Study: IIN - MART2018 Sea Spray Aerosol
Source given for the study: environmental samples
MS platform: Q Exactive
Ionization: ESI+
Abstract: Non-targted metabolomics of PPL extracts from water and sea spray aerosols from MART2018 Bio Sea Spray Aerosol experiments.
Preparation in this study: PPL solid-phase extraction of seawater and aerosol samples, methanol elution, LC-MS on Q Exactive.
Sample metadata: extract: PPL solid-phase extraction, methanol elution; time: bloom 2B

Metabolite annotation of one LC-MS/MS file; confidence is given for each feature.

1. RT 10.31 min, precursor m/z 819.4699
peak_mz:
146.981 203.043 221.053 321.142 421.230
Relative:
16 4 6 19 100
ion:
- - [C6H15NaO5P+] [C12H27NaO6P+] [C18H39NaO7P+]
Annotation: The ion is C36H78NaO14P2+. Confidence 0.99.

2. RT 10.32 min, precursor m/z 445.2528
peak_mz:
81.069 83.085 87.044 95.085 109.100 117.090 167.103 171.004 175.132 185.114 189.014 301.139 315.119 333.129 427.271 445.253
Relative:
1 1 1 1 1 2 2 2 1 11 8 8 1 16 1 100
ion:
[C6H9+] - [C4H7O2+] - [C8H13+] [C6H13O2+] [C8H16NaO2+] - - [C8H18NaO3+] [C8H6NaO4+] [C16H22NaO4+] - [C16H22NaO6+] - [C24H38NaO6+ (precursor)]
Annotation: Ion C24H38NaO6+, likely [M+Na]+ of C24H38O6; structure open. Confidence 0.98.

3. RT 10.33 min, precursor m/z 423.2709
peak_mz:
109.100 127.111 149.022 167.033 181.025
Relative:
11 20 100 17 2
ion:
[C8H13+] [C8H15O+] [C8H5O3+] [C8H7O4+] -
Annotation: Tentative composition C24H39O6+. Confidence 0.68.

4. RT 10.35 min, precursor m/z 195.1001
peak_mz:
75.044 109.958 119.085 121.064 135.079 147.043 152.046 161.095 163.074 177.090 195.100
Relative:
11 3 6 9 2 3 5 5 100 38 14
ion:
[C3H7O2+] - [C9H11+ loss of C2H4O3] [C8H9O+ loss of C3H6O2] - - - - [C10H11O2+ loss of CH4O] [C11H13O2+ loss of H2O] [C11H15O3+ (precursor)]
Annotation: The ion is C11H15O3+. Confidence 1.00.

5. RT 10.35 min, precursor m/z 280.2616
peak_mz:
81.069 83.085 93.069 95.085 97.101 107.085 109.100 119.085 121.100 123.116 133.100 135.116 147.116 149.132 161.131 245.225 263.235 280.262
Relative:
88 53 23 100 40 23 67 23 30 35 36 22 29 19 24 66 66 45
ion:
[C6H9+] [C6H11+] [C7H9+] [C7H11+] [C7H13+] [C8H11+] [C8H13+] [C9H11+] [C9H13+] [C9H15+] [C10H13+] [C10H15+] [C11H15+] [C11H17+] - [C18H29+ loss of H2O + NH3] [C18H31O+ loss of NH3] [C18H34NO+ (precursor)]
Annotation: The ion is C18H34NO+. Confidence 0.99.

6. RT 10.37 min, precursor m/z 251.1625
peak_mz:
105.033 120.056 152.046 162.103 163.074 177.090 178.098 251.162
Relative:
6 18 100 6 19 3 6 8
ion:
[C7H5O+] [C8H8O+•] [C8H8O3+•] - [C10H11O2+ loss of C5H12O] - - [C15H23O3+ (precursor)]
Annotation: The ion is C15H23O3+. Confidence 0.96.

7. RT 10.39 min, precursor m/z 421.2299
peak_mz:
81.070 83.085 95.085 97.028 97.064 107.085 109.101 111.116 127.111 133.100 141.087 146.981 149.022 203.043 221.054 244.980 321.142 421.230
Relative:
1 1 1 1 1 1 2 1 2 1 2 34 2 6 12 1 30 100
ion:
- - - - - - [C8H13+] - [C8H15O+] - [C6H14NaO2+] [C2H5NaO4P+] - [C6H13NaO4P+] [C6H15NaO5P+] - [C12H27NaO6P+] [C18H39NaO7P+ (precursor)]
Annotation: The ion is C18H39NaO7P+. Confidence 1.00.

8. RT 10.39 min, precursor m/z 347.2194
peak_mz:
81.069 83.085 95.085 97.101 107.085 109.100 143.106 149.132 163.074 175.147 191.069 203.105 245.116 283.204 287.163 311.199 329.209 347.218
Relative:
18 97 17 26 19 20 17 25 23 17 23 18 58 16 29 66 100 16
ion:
[C6H9+] [C6H11+] [C7H11+] [C7H13+] [C8H11+] [C8H13+] [C8H15O2+] [C11H17+] [C10H11O2+] [C13H19+] [C11H11O3+] [C13H15O2+] [C15H17O3+] [C20H27O+ loss of CH2O2 + H2O] [C18H23O3+ loss of C3H8O] [C21H27O2+ loss of 2 H2O] [C21H29O3+ loss of H2O] [C21H31O4+ (precursor)]
Annotation: The ion is C21H31O4+. Confidence 1.00.

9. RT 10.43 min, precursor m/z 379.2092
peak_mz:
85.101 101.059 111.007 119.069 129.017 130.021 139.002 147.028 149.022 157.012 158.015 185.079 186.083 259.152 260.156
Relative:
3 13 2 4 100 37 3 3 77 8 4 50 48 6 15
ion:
- [C5H9O2+] - [C5H11O3+] [C5H5O4+] - - - [C8H5O3+] [C6H5O5+] - [C9H13O4+] - [C13H23O5+] -
Annotation: Ion C21H31O6+, likely [M+H]+ of C21H30O6; structure open. Class: Benzene and substituted derivatives. This ion alone may not settle the call. Confidence 0.90.

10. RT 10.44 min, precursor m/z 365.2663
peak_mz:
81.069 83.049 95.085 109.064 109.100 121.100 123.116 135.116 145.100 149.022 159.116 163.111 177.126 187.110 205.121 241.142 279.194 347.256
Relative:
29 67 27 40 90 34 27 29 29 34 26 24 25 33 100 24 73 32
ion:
[C6H9+] [C5H7O+] [C7H11+] [C7H9O+] [C8H13+] [C9H13+] [C9H15+] [C10H15+] [C11H13+] [C8H5O3+] [C12H15+] [C11H15O+] [C12H17O+] [C13H15O+] [C13H17O2+] [C13H21O4+] [C17H27O3+ loss of C5H10O] [C22H35O3+ loss of H2O]
Annotation: The ion is C22H37O4+. Confidence 0.96.

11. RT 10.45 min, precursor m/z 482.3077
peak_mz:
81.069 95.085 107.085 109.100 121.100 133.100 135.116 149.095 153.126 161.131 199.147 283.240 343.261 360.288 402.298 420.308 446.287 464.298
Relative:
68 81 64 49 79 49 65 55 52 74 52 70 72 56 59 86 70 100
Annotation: Not annotated.

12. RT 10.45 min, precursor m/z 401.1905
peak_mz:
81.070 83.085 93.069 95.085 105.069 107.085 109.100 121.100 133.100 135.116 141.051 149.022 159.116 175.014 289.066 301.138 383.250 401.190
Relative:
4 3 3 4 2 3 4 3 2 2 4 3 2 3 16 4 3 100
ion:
[C6H9+] [C6H11+] [C7H9+] [C7H11+] [C8H9+] [C8H11+] [C8H13+] [C9H13+] [C10H13+] [C10H15+] [C5H10NaO3+] [C8H5O3+] [C12H15+] - [C13H14NaO6+] [C16H22NaO4+] - [C21H30NaO6+ (precursor)]
Annotation: Ion C21H30NaO6+, likely [M+Na]+ of C21H30O6; structure open. Class: Benzene and substituted derivatives. Confidence 0.97.

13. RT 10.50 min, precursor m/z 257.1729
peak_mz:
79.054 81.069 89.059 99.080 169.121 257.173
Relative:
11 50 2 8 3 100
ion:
[C6H7+] [C6H9+] - [C6H11O+] [C10H17O2+ loss of C4H8O2] [C14H25O4+ (precursor)]
Annotation: Ion C14H25O4+, likely [M+H]+ of C14H24O4; structure open. Confidence 0.73.

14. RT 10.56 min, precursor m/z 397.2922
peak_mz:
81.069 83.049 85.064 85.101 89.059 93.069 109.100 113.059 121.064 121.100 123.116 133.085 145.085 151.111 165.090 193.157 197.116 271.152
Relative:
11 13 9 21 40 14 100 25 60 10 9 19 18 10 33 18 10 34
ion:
[C6H9+] [C5H7O+] [C5H9O+] [C6H13+] - [C7H9+] [C8H13+] [C6H9O2+] [C8H9O+] [C9H13+] [C9H15+] - [C7H13O3+] [C10H15O+] [C10H13O2+] [C13H21O+] [C11H17O3+] [C14H23O5+]
Annotation: Ion C23H41O5+, likely [M+H]+ of C23H40O5; structure open. Confidence 0.86.
Candidates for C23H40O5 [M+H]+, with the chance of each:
- nonoxynol 4, CCCCCCCCCc1ccc(OCCOCCOCCOCCO)cc1: 0.22
- none of these: 0.78

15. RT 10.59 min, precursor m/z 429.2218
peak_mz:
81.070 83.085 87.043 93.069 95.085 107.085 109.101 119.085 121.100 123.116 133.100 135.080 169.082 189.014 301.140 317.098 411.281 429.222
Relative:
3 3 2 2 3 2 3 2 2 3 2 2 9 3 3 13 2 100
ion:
[C6H9+] [C6H11+] [C4H7O2+] [C7H9+] [C7H11+] [C8H11+] [C8H13+] [C9H11+] [C9H13+] [C9H15+] [C10H13+] [C9H11O+] [C7H14NaO3+] [C8H6NaO4+] [C16H22NaO4+] [C15H18NaO6+] - [C23H34NaO6+ (precursor)]
Annotation: Ion C23H34NaO6+, likely [M+Na]+ of C23H34O6; structure open. Confidence 0.97.

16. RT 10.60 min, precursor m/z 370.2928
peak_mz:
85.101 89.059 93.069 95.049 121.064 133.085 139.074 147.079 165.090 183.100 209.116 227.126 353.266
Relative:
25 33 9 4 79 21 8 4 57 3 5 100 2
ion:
[C6H13+] - [C7H9+] [C6H7O+] [C8H9O+] - [C8H11O2+] [C10H11O+] [C10H13O2+] - - [C12H19O4+] -
Annotation: Ion C21H40NO4+, likely [M+NH4]+ of C21H36O4; structure open. Class: Phenol ethers. Confidence 0.99.
Candidates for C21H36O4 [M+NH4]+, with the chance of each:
- CCCCCCC(C)(C)c1ccc(OCCOCCOCCO)cc1: 0.29
- none of these: 0.71

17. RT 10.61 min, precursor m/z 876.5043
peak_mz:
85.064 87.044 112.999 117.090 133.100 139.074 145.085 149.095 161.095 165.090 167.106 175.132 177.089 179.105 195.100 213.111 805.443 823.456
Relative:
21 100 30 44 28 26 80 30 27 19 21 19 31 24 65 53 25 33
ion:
[C5H9O+] [C4H7O2+] - [C6H13O2+] [C10H13+] [C8H11O2+] [C7H13O3+] [C10H13O+] [C11H13O+] [C10H13O2+] [C10H15O2+] [C9H19O3+] [C11H13O2+] [C11H15O2+] [C11H15O3+] [C11H17O4+] - [C47H67O12+ loss of 2 H2O + NH3]
Annotation: Ion C47H74NO14+, likely [M+NH4]+ of C47H70O14; structure open. Confidence 0.97.

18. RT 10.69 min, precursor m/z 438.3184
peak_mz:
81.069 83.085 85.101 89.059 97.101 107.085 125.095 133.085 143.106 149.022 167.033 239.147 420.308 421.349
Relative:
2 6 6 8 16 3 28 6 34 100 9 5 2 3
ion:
- [C6H11+] [C6H13+] - [C7H13+] - [C8H13O+] - [C8H15O2+] [C8H5O3+] [C8H7O4+] - - -
Annotation: The ion is C25H44NO5+. Confidence 0.94.

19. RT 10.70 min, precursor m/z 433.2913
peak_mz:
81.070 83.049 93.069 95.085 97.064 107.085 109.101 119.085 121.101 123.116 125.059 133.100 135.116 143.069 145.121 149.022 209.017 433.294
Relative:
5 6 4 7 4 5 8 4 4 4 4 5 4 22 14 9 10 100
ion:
[C6H9+] [C5H7O+] [C7H9+] [C7H11+] [C6H9O+] [C8H11+] [C8H13+] [C9H11+] [C9H13+] [C9H15+] [C7H9O2+] [C10H13+] [C10H15+] [C7H11O3+] [C8H17O2+] [C8H5O3+] - [C26H41O5+ (precursor)]
Annotation: The ion is C26H41O5+. Confidence 1.00.

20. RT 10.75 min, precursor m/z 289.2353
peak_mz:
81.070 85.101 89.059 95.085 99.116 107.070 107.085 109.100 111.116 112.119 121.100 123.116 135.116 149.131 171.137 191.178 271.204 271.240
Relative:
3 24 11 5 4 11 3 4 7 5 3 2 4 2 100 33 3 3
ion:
- [C6H13+] - [C7H11+] - [C4H11O3+] - [C8H13+] [C8H15+] - - - [C10H15+] - [C10H19O2+] [C14H23+ loss of C2H10O4] - -
Annotation: Ion C16H33O4+, likely [M+H]+ of C16H32O4; structure open. Confidence 0.99.
